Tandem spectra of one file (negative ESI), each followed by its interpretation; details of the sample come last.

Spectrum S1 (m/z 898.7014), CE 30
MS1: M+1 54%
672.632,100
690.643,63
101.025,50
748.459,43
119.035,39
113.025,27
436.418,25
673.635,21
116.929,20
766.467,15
The ion is C51H96NO11-. Likely class: Sphingolipids. Estimated probability 0.97. RT 7.4 min.
Peaks: 690.643: C44H84NO4-; 672.632: C44H82NO3-; 436.418: C28H54NO2-; 119.035: C4H7O4-; 113.025: C5H5O3-; 101.025: C4H5O3-

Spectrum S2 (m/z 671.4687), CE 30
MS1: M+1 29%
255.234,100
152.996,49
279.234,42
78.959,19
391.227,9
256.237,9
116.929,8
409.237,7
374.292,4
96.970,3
phosphatidic acid; PA 16:0_18:2; C37H69O8P; [M-H]-. RT 7.4 min.
Peaks: 409.237: C19H38O7P-; 391.227: C19H36O6P-; 279.234: C18H31O2-; 255.234: C16H31O2-; 152.996: C3H6O5P-; 78.959: O3P-

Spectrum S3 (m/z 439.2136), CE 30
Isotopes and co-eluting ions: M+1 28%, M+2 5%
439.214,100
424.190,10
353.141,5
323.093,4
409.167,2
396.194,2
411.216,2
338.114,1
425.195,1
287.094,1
Likely formula C26H32O6 ([M-H]-, ion C26H31O6-). Estimated probability 0.94. RT 7.4 min.
Peaks: 439.214: precursor; 424.190: C25H28O6-•; 409.167: C24H25O6- (loss of C2H6); 396.194: C24H28O5-•; 353.141: C21H21O5- (loss of C5H10O); 323.093: C19H15O5-; 287.094: C16H15O5-

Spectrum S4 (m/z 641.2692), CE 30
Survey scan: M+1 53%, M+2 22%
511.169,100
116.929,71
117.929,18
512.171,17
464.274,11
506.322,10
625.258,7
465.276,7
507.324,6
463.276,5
Unassigned. RT 7.4 min.

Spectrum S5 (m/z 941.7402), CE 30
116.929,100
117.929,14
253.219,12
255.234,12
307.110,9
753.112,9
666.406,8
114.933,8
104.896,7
No confident match or formula. RT 7.5 min.

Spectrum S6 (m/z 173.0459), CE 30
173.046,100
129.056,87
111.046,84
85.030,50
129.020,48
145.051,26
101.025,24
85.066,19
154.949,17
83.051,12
Likely formula C7H10O5 ([M-H]-, ion C7H9O5-). Estimated probability 0.98. RT 7.5 min.
Peaks: 173.046: precursor; 145.051: C6H9O4- (loss of CO); 129.056: C6H9O3- (loss of CO2); 129.020: C5H5O4- (loss of C2H4O); 111.046: C6H7O2- (loss of CH2O3); 101.025: C4H5O3- (loss of C3H4O2); 85.066: C5H9O- (loss of C2O4); 85.030: C4H5O2- (loss of C3H4O3); 83.051: C5H7O- (loss of C2H2O4)
Chance of each structure for C7H10O5 [M-H]-: 2-Oxoheptanedioic acid, O=C(O)CCCCC(=O)C(=O)O 30%; C=C(C(=O)O)C(O)CCC(=O)O (in silico) 5%; 2-(2-oxoethyl)pentanedioic acid, O=CCC(CCC(=O)O)C(=O)O 4%; O=C(O)CCC1OC(=O)CC1O (in silico) 3%; something else 58%

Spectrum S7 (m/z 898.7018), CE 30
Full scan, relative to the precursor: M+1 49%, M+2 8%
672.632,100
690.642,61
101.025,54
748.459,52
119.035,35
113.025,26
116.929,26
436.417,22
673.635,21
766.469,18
The ion is C51H96NO11-. Likely class: Sphingolipids. Estimated probability 0.97. RT 7.5 min.
Peaks: 690.642: C44H84NO4-; 672.632: C44H82NO3-; 436.417: C28H54NO2-; 119.035: C4H7O4-; 113.025: C5H5O3-; 101.025: C4H5O3-

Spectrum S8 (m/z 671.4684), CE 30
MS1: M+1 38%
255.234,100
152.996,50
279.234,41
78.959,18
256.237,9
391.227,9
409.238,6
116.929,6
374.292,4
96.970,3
Head-group and chain ions give phosphatidic acid: PA 16:0_18:2, C37H69O8P, [M-H]-. RT 7.5 min.
Peaks: 409.238: C19H38O7P-; 391.227: C19H36O6P-; 279.234: C18H31O2-; 255.234: C16H31O2-; 152.996: C3H6O5P-; 78.959: O3P-

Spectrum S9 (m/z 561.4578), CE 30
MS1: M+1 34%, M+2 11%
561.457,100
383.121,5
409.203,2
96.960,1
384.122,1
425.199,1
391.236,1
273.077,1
Unassigned. RT 7.5 min.

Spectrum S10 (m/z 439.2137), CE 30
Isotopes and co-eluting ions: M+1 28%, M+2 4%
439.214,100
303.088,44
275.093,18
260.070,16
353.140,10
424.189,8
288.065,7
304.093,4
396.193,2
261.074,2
Ion formula probably C26H31O6-. Estimated probability 0.83. RT 7.5 min.
Peaks: 439.214: precursor; 424.189: C25H28O6-•; 353.140: C21H21O5- (loss of C5H10O); 303.088: C16H15O6-; 288.065: C15H12O6-•; 275.093: C15H15O5-; 260.070: C14H12O5-•
Chance of each structure for C26H32O6 [M-H]-: Marfuraquinocin D, C=C1CCCC(C)(C)C1CCC1(C)c2c(O)cc3c(c2OC1CO)C(=O)C=C(OC)C3=O 12%; something else 88%

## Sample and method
Source: Chryseobacterium timonianum
Mass spectrometer: Thermo Orbitrap Exploris 120
Study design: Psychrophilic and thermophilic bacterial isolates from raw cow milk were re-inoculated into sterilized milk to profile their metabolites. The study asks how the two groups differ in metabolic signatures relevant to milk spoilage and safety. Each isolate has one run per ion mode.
Sample: treatment: psychrophilic isolate inoculated, 6.5 C for 10 days; group: psychrophile; method: negative ion mode; material: sterilized milk culture; strain: isolate C5
Dataset: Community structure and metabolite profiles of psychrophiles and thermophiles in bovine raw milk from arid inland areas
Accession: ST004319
